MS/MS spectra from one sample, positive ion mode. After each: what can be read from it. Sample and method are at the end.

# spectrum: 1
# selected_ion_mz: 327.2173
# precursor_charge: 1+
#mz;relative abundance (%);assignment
291.1956;100;C18H27O3+
95.0858;41;C7H11+
81.0701;36;C6H9+
67.0545;31;C5H7+
273.1850;28;C18H25O2+
107.0863;27;C8H11+
109.0652;25;C7H9O+
79.0544;25;C6H7+
93.0702;24;C7H9+
123.0806;22;C8H11O+
309.2066;20;C18H29O4+
105.0701;19;C8H9+
57.0338;19;
91.0545;18;C7H7+
131.0862;17;C10H11+
83.0493;17;C5H7O+
69.0702;16;C5H9+
149.0968;16;C10H13O+
119.0858;16;C9H11+
83.0858;16;C6H11+
121.1012;15;C9H13+
55.0547;15;C4H7+
Interpretation: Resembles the [M+H-H2O]+ spectrum of FA 18:2;O3 (m/z 311.2217); the precursor differs by +O. Ion formula C18H31O5+. Likely change: an extra oxygen (hydroxylated or oxidized form). The link is tentative. Retention time: 5.2 min.

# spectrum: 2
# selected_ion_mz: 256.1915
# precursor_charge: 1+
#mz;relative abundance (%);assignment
95.0857;100;C7H11+
81.0700;84;C6H9+
67.0545;75;C5H7+
239.1650;61;C14H23O3+
93.0701;55;C7H9+
221.1544;54;C14H21O2+
256.1909;53;precursor
119.0859;51;C9H11+
175.1488;45;C13H19+
79.0542;40;C6H7+
55.0546;40;C4H7+
109.1014;36;C8H13+
69.0700;35;C5H9+
83.0856;27;C6H11+
91.0544;27;C7H7+
105.0701;27;C8H9+
107.0858;26;C8H11+
185.1329;26;C14H17+
111.0441;23;C6H7O2+
57.0702;22;C4H9+
203.1432;21;C14H19O+
123.0807;21;C8H11O+
Interpretation: Composition C14H26NO3+; not identified further. Estimated probability 1.00. Retention time: 5.2 min.

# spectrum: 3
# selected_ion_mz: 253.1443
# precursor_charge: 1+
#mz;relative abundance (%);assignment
253.1435;100;precursor
197.0813;72;C10H13O4+
109.0652;62;C7H9O+
235.1333;53;C14H19O3+
151.0758;46;C9H11O2+
181.0871;23;C10H13O3+
105.0702;21;C8H9+
81.0700;19;C6H9+
189.1278;19;C13H17O+
133.1016;19;C10H13+
135.0804;19;C9H11O+
175.1118;19;C12H15O+
91.0544;18;C7H7+
121.0652;18;C8H9O+
93.0701;17;C7H9+
95.0857;15;C7H11+
123.0809;15;C8H11O+
67.0544;14;C5H7+
193.1222;13;C12H17O2+
119.0858;12;C9H11+
179.0707;12;C10H11O3+
147.1173;12;C11H15+
Interpretation: Composition C14H21O4+; not identified further. Estimated probability 1.00. Retention time: 5.1 min.

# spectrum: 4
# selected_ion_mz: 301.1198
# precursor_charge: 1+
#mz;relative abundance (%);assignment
120.0447;100;C7H6NO+
195.0769;40;C9H11N2O3+
107.0494;19;C7H7O+
92.0495;3;
79.0544;3;
95.0857;2;
97.0651;2;
107.0858;2;
Interpretation: Likely formula C16H16N2O4 ([M+H]+, ion C16H17N2O4+). Likely class: Benzene and substituted derivatives. Estimated probability 0.99. Retention time: 5.2 min.

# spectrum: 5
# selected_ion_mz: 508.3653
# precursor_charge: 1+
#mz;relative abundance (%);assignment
491.3377;100;C29H47O6+
107.0858;25;C8H11+
473.3321;21;
109.1015;21;C8H13+
121.1015;21;C9H13+
455.3172;19;C29H43O4+
119.0858;19;C9H11+
93.0701;18;C7H9+
81.0701;18;C6H9+
145.1013;17;C11H13+
95.0857;17;C7H11+
159.1171;17;C12H15+
161.0964;16;C11H13O+
79.0543;15;C6H7+
437.3039;14;
105.0702;13;C8H9+
67.0546;13;C5H7+
133.1016;11;C10H13+
69.0700;11;C5H9+
217.1590;11;C15H21O+
109.0650;11;C7H9O+
131.0858;10;C10H11+
Interpretation: Likely formula C29H46O6 ([M+NH4]+, ion C29H50NO6+). Estimated probability 0.97. Retention time: 5.1 min.

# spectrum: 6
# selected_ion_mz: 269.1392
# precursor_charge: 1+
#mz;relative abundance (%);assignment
213.0761;100;C10H13O5+
195.0657;99;C10H11O4+
251.1281;85;C14H19O4+
109.0651;42;C7H9O+
149.0601;38;C9H9O2+
169.0858;35;C9H13O3+
163.1120;28;C11H15O+
191.1069;21;C12H15O2+
153.0549;16;C8H9O3+
93.0701;15;C7H9+
269.1390;14;precursor
81.0700;13;C6H9+
101.0599;12;C5H9O2+
107.0492;11;C7H7O+
91.0543;10;C7H7+
95.0856;10;C7H11+
107.0857;9;C8H11+
123.0802;8;C8H11O+
105.0698;8;C8H9+
97.0651;8;C6H9O+
79.0542;7;C6H7+
121.1013;7;C9H13+
Interpretation: Composition C14H21O5+; not identified further. Estimated probability 0.99. Retention time: 5.1 min.

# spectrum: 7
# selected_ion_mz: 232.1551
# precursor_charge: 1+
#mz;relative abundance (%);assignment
97.0650;100;C6H9O+
99.0442;33;C5H7O2+
95.0859;14;C7H11+
101.0600;13;C5H9O2+
123.0809;11;C8H11O+
137.0963;10;C9H13O+
69.0701;9;C5H9+
57.0339;8;C3H5O+
79.0545;8;C6H7+
215.1281;8;C11H19O4+
109.1013;7;C8H13+
59.0494;7;C3H7O+
55.0546;6;C4H7+
115.0757;6;C6H11O2+
67.0545;5;C5H7+
73.0649;4;C4H9O+
125.0600;4;C7H9O2+
179.1061;3;
174.1283;3;
113.0961;3;
157.0866;3;
80.0483;2;
Interpretation: Composition C11H22NO4+; not identified further. Estimated probability 1.00. Retention time: 5.1 min.

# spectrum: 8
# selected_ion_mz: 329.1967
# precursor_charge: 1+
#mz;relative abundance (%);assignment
93.0700;100;C7H9+
81.0701;72;C6H9+
149.1327;68;C11H17+
95.0858;63;C7H11+
107.0857;49;C8H11+
139.0757;47;C8H11O2+
159.1170;46;C12H15+
167.1430;44;C11H19O+
121.1013;44;C9H13+
237.1492;42;C14H21O3+
67.0544;41;C5H7+
293.1747;40;C17H25O4+
255.1586;37;C14H23O4+
119.0858;36;C9H11+
97.0651;34;C6H9O+
79.0543;33;C6H7+
111.0807;33;C7H11O+
157.0859;33;C8H13O3+
109.1014;32;C8H13+
85.0648;30;C5H9O+
69.0701;30;C5H9+
219.1381;29;C14H19O2+
Interpretation: Ion formula probably C17H29O6+. Estimated probability 0.89. Retention time: 5.1 min.

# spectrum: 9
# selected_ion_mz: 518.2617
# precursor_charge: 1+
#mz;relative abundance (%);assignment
105.0337;100;C7H5O+
267.0868;71;C13H15O6+
85.0286;66;C4H5O2+
71.0493;61;C4H7O+
129.0550;25;C6H9O3+
97.0286;15;C5H5O2+
147.0654;12;C6H11O4+
126.0223;11;
57.0338;11;C3H5O+
249.0761;8;C13H13O5+
127.0396;7;C6H7O3+
123.0444;7;C7H7O2+
111.0442;7;C6H7O2+
83.0494;7;C5H7O+
69.0337;7;C4H5O+
128.0179;6;
145.0497;6;C6H9O4+
481.2818;5;
93.0700;5;C7H9+
79.0544;5;C6H7+
99.0443;4;
75.0441;3;
Interpretation: Likely formula C24H36O11 ([M+NH4]+, ion C24H40NO11+). Estimated probability 0.92. Retention time: 5.2 min.

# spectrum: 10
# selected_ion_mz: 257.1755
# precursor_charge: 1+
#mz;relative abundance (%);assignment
193.1592;100;C13H21O+
221.1541;98;C14H21O2+
97.0650;65;C6H9O+
239.1643;54;C14H23O3+
113.0600;33;C6H9O2+
79.0544;29;C6H7+
127.1122;26;C8H15O+
95.0858;23;C7H11+
125.0599;19;C7H9O2+
67.0544;18;C5H7+
123.0810;17;C8H11O+
81.0701;16;C6H9+
99.0809;15;C6H11O+
83.0492;14;C5H7O+
109.1017;14;C8H13+
55.0546;14;C4H7+
71.0856;14;C5H11+
105.0701;12;C8H9+
55.0183;11;C3H3O+
119.0858;10;C9H11+
239.0702;10;
175.1484;10;C13H19+
Interpretation: Likely formula C14H24O4 ([M+H]+, ion C14H25O4+). Estimated probability 0.93. Retention time: 5.2 min.

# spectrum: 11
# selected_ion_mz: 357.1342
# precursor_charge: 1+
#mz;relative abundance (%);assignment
137.0601;100;C8H9O2+
307.0968;96;C19H15O4+
321.1125;86;C20H17O4+
339.1230;70;C20H19O5+
289.0863;62;C19H13O3+
261.0912;45;C18H13O2+
165.0552;43;C9H9O3+
247.0753;37;C17H11O2+
219.0806;35;C16H11O+
327.1226;34;C19H19O5+
161.0605;33;C10H9O2+
55.0182;29;C3H3O+
309.1115;29;C19H17O4+
235.0752;26;C16H11O2+
277.0861;24;C18H13O3+
218.0726;24;C16H10O+•
263.0714;22;C17H11O3+
246.0682;21;C17H10O2+•
279.1017;20;C18H15O3+
191.0869;20;C15H11+
274.0633;20;C18H10O3+•
249.0916;19;C17H13O2+
Interpretation: Precursor ion composition C20H21O6+; no structure assigned. Retention time: 5.2 min.

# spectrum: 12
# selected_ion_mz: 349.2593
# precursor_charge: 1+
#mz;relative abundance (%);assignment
277.2169;100;C18H29O2+
295.2271;74;C18H31O3+
81.0701;59;C6H9+
95.0858;43;C7H11+
93.0701;40;C7H9+
67.0544;36;C5H7+
69.0700;34;C5H9+
121.1014;31;C9H13+
79.0543;30;C6H7+
91.0543;26;C7H7+
105.0703;25;C8H9+
107.0858;25;C8H11+
113.0965;23;C7H13O+
55.0546;21;C4H7+
119.0859;21;C9H11+
109.1015;20;C8H13+
133.1013;19;C10H13+
147.1174;18;C11H15+
83.0855;17;C6H11+
57.0702;16;C4H9+
135.1169;16;C10H15+
148.0761;16;
Interpretation: Likely formula C18H36O6 ([M+H]+, ion C18H37O6+). Likely class: Fatty Acyls. Estimated probability 0.98. Retention time: 5.1 min.
Chance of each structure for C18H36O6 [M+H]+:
  9,10,12,13-Tetrahydroxyoctadecanoic acid, CCCCCC(O)C(O)CC(O)C(O)CCCCCCCC(=O)O, p=0.19
  O=C(O)CCCCCCCC(O)CCC(O)C(O)CCCCCO (in silico), p=0.05
  other, p=0.76

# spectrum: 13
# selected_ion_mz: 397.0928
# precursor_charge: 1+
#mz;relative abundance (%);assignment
277.0346;100;C13H9O7+
153.0185;47;C7H5O4+
113.0236;34;C5H5O3+
165.0186;34;C8H5O4+
397.0917;30;precursor
125.0236;24;C6H5O3+
97.0287;13;C5H5O2+
147.0443;13;C9H7O2+
183.0290;8;C8H7O5+
273.0754;8;C15H13O5+
167.0343;5;C8H7O4+
107.0493;5;C7H7O+
259.0241;5;C13H7O6+
133.0649;4;C9H9O+
189.0181;4;
179.0343;3;
119.0495;3;
91.0545;3;
79.0542;2;
285.0757;2;
68.9973;2;
Interpretation: Likely formula C21H16O8 ([M+H]+, ion C21H17O8+). Likely class: Flavonoids. Estimated probability 0.97. Retention time: 5.1 min.

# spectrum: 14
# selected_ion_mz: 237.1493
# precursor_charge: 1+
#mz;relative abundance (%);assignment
135.0808;100;C9H11O+
181.0863;78;C10H13O3+
237.1493;13;precursor
177.1280;6;C12H17O+
79.0544;4;
107.0860;3;
121.0652;3;
81.0701;3;
91.0545;3;
93.0701;2;
191.1439;2;
95.0856;2;
219.1383;2;
69.0700;2;
Interpretation: Composition C14H21O3+; not identified further. Estimated probability 0.99. Retention time: 5.2 min.

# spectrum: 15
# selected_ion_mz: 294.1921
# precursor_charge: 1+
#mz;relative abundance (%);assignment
259.1544;100;C13H23O5+
125.0965;69;C8H13O+
97.1015;60;C7H13+
203.1283;55;C10H19O4+
55.0546;33;C4H7+
83.0857;24;C6H11+
107.0858;23;C8H11+
227.1284;22;C12H19O4+
189.1129;13;C9H17O4+
135.0809;11;C9H11O+
79.0544;10;C6H7+
67.0545;10;C5H7+
153.0910;9;C9H13O2+
81.0701;9;C6H9+
245.1391;9;C12H21O5+
93.0702;7;C7H9+
171.1017;6;
201.1277;6;
69.0699;6;C5H9+
69.0337;5;C4H5O+
57.0339;5;C3H5O+
276.2043;5;
Interpretation: Likely formula C13H24O6 ([M+NH4]+, ion C13H28NO6+). Estimated probability 1.00. Retention time: 5.3 min.
Chance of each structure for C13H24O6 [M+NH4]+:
  9-O-(2,3-dihydroxypropyl) 1-O-methyl nonanedioate, COC(=O)CCCCCCCC(=O)OCC(O)CO (in silico), p=0.09
  COC(=O)CCCCCCCC(=O)OC(CO)CO (in silico), p=0.03
  other, p=0.88

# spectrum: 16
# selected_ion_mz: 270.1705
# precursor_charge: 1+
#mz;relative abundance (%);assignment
149.1328;100;C11H17+
76.0395;100;C2H6NO2+
177.1279;51;C12H17O+
93.0701;51;C7H9+
252.1596;35;C14H22NO3+
107.0859;34;C8H11+
133.1016;33;C10H13+
270.1708;32;precursor
167.1435;31;C11H19O+
135.1172;29;C10H15+
81.0701;29;C6H9+
79.0545;26;C6H7+
83.0493;23;C5H7O+
105.0700;20;C8H9+
159.1171;18;C12H15+
67.0545;18;C5H7+
91.0544;15;C7H7+
121.1013;13;C9H13+
95.0858;11;C7H11+
195.1384;8;C12H19O2+
55.0546;8;C4H7+
117.0705;8;C9H9+
Interpretation: Composition C14H24NO4+; not identified further. Likely class: Carboxylic acids and derivatives. Estimated probability 1.00. Retention time: 5.1 min.
Chance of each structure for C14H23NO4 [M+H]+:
  CCCCCC1C(=O)CCC1CC(=O)NCC(=O)O (in silico), p=0.12
  other, p=0.88

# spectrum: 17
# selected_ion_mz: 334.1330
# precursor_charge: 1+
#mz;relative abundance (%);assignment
122.0273;100;C3H8NO2S+
164.0379;96;C5H10NO3S+
153.0913;38;C9H13O2+
274.1109;32;C12H20NO4S+
135.0808;31;C9H11O+
107.0858;31;C8H11+
76.0217;26;C2H6NS+
99.0443;21;C5H7O2+
79.0543;18;C6H7+
55.0546;14;C4H7+
118.0323;13;C4H8NOS+
117.0702;13;C9H9+
67.0547;12;C5H7+
71.0856;12;C5H11+
93.0703;11;C7H9+
99.0809;11;C6H11O+
107.0494;9;C7H7O+
228.1053;9;C11H18NO2S+
111.0443;9;C6H7O2+
105.0006;8;C3H5O2S+
132.0119;8;C4H6NO2S+
146.0273;8;C5H8NO2S+
Interpretation: Likely formula C14H23NO6S ([M+H]+, ion C14H24NO6S+). Likely class: Carboxylic acids and derivatives. Estimated probability 0.95. Retention time: 5.2 min.
Chance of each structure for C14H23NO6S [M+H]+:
  CC(=O)NC(CSC1CC(=O)OC1CCCCCO)C(=O)O, p=0.08
  CCCCC(O)C1OC(=O)CC1SCC(NC(C)=O)C(=O)O (in silico), p=0.03
  other, p=0.89

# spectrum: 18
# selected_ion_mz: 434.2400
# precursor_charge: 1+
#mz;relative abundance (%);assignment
181.0863;100;C10H13O3+
135.0808;68;C9H11O+
237.1490;53;C14H21O3+
177.1277;2;
Interpretation: Likely formula C20H32O9 ([M+NH4]+, ion C20H36NO9+). Estimated probability 0.74. Retention time: 5.2 min.

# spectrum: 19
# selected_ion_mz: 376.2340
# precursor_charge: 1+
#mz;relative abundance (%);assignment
99.0443;100;C5H7O2+
97.0651;65;C6H9O+
157.0864;51;C8H13O3+
123.0809;34;C8H11O+
323.1852;33;C18H27O5+
115.0759;30;C6H11O2+
109.0652;28;C7H9O+
305.1747;28;C18H25O4+
81.0700;27;C6H9+
95.0492;24;C6H7O+
79.0545;23;C6H7+
287.1646;21;C18H23O3+
95.0857;20;C7H11+
107.0858;20;C8H11+
341.1960;20;C18H29O6+
55.0546;20;C4H7+
121.1017;19;C9H13+
67.0544;19;C5H7+
57.0338;17;C3H5O+
93.0701;17;C7H9+
69.0701;17;C5H9+
101.0600;16;C5H9O2+
Interpretation: Likely formula C18H30O7 ([M+NH4]+, ion C18H34NO7+). Estimated probability 0.91. Retention time: 5.1 min.

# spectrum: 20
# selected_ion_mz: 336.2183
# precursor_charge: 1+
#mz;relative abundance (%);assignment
85.0286;100;C4H5O2+
336.2173;47;precursor
147.1172;11;C11H15+
105.0701;9;C8H9+
91.0544;7;C7H7+
277.1434;6;C16H21O4+
60.0811;6;C3H10N+
55.0546;5;C4H7+
119.0857;4;C9H11+
81.0699;4;
97.0650;4;
175.1118;3;
79.0543;3;
93.0698;3;
109.0651;3;
57.0338;3;
157.0499;3;
67.0545;2;
166.0863;2;
144.1020;2;
95.0857;2;
83.0856;2;
Interpretation: Composition C19H30NO4+; not identified further. Likely class: Fatty Acyls. Estimated probability 1.00. Retention time: 5.2 min.

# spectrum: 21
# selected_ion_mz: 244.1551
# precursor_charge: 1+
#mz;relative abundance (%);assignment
227.1283;100;C12H19O4+
169.0864;34;C9H13O3+
163.1121;26;C11H15O+
135.1171;19;C10H15+
95.0859;16;C7H11+
109.0652;16;C7H9O+
107.0857;11;C8H11+
145.1020;11;C11H13+
93.0702;11;C7H9+
81.0701;10;C6H9+
79.0545;9;C6H7+
181.1228;8;C11H17O2+
121.1017;8;C9H13+
123.0807;7;C8H11O+
67.0545;5;C5H7+
119.0861;5;C9H11+
117.0703;4;C9H9+
107.0493;4;C7H7O+
105.0702;4;
111.0443;4;
69.0702;4;
209.1182;3;
Interpretation: Composition C12H22NO4+; not identified further. Estimated probability 1.00. Retention time: 5.2 min.

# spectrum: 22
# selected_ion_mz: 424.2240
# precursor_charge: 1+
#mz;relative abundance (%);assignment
130.0655;100;C9H8N+
294.1130;74;C18H16NO3+
311.1396;74;C18H19N2O3+
86.0966;57;C5H12N+
236.1071;53;C16H14NO+
107.0495;51;C7H7O+
318.1822;31;C17H24N3O3+
424.2229;27;precursor
188.0707;27;C11H10NO2+
234.0914;25;C16H12NO+
146.0602;13;C9H8NO+
205.0973;12;C11H13N2O2+
222.0913;12;C15H12NO+
200.0711;11;C12H10NO2+
79.0543;10;C6H7+
95.0858;9;C7H11+
170.0606;9;C11H8NO+
55.0546;8;C4H7+
81.0700;8;C6H9+
93.0701;7;C7H9+
97.0650;7;C6H9O+
248.1073;7;C17H14NO+
Interpretation: Likely formula C24H29N3O4 ([M+H]+, ion C24H30N3O4+). Likely class: Carboxylic acids and derivatives. Estimated probability 0.96. Retention time: 5.1 min.

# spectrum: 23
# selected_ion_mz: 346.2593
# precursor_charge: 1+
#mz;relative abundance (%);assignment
275.2007;100;C18H27O2+
249.1853;39;C16H25O2+
293.2108;31;C18H29O3+
95.0857;31;C7H11+
81.0700;29;C6H9+
119.0859;28;C9H11+
93.0701;28;C7H9+
105.0702;27;C8H9+
107.0858;26;C8H11+
79.0544;25;C6H7+
67.0545;24;C5H7+
121.1014;23;C9H13+
131.0857;18;C10H11+
145.1018;18;C11H13+
55.0546;17;C4H7+
133.1015;17;C10H13+
109.1018;14;C8H13+
91.0542;14;C7H7+
257.1921;12;
267.1965;12;
69.0701;10;C5H9+
123.0808;10;
Interpretation: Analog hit: alprostadil | CCCCCC(O)C=CC1C(O)CC(=O)C1CCCCCCC(=O)O | [M+NH4]+ | delta -26.0157 | -C2H2. Ion C18H36NO5+, neutral C18H32O5. The scaffold is a hypothesis. Retention time: 5.2 min.

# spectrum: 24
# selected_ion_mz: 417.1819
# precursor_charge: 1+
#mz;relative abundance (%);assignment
107.0494;100;C7H7O+
294.1127;82;C18H16NO3+
130.0654;82;C9H8N+
311.1389;51;C18H19N2O3+
400.1536;37;C25H22NO4+
234.0914;24;C16H12NO+
236.1073;23;C16H14NO+
188.0709;20;C11H10NO2+
200.0710;10;C12H10NO2+
79.0541;9;C6H7+
146.0603;9;C9H8NO+
97.0652;8;C6H9O+
170.0610;7;C11H8NO+
81.0700;7;C6H9+
95.0855;6;C7H11+
93.0702;5;C7H9+
95.0493;5;C6H7O+
167.0719;5;
105.0704;5;C8H9+
206.0972;5;C15H12N+
248.1076;5;C17H14NO+
144.0811;5;C10H10N+
Interpretation: Likely formula C25H24N2O4 ([M+H]+, ion C25H25N2O4+). Estimated probability 0.96. Retention time: 5.0 min.

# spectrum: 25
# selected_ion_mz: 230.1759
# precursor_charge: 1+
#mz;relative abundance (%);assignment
212.1650;100;C12H22NO2+
166.1593;22;C11H20N+
69.0701;22;C5H9+
83.0857;21;C6H11+
149.1330;19;C11H17+
93.0701;12;C7H9+
81.0701;11;C6H9+
107.0858;9;C8H11+
67.0545;9;C5H7+
55.0546;9;C4H7+
184.1702;7;C11H22NO+
167.1436;7;C11H19O+
57.0702;6;C4H9+
95.0857;5;C7H11+
97.0649;5;C6H9O+
109.1016;5;C8H13+
111.0808;4;C7H11O+
79.0544;4;C6H7+
121.1011;4;C9H13+
107.0494;3;
97.1017;3;C7H13+
71.0495;3;C4H7O+
Interpretation: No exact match. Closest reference: Dodecanedioic acid, O=C(O)CCCCCCCCCCC(=O)O ([M+H]+ 231.1591), shifted by -0.9840 (+HN -O). That gives C12H23NO3 ([M+H]+). The scaffold is a hypothesis. Retention time: 5.2 min.

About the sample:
Organism or sample type: Mus musculus
MS platform: Q Exactive
Dataset: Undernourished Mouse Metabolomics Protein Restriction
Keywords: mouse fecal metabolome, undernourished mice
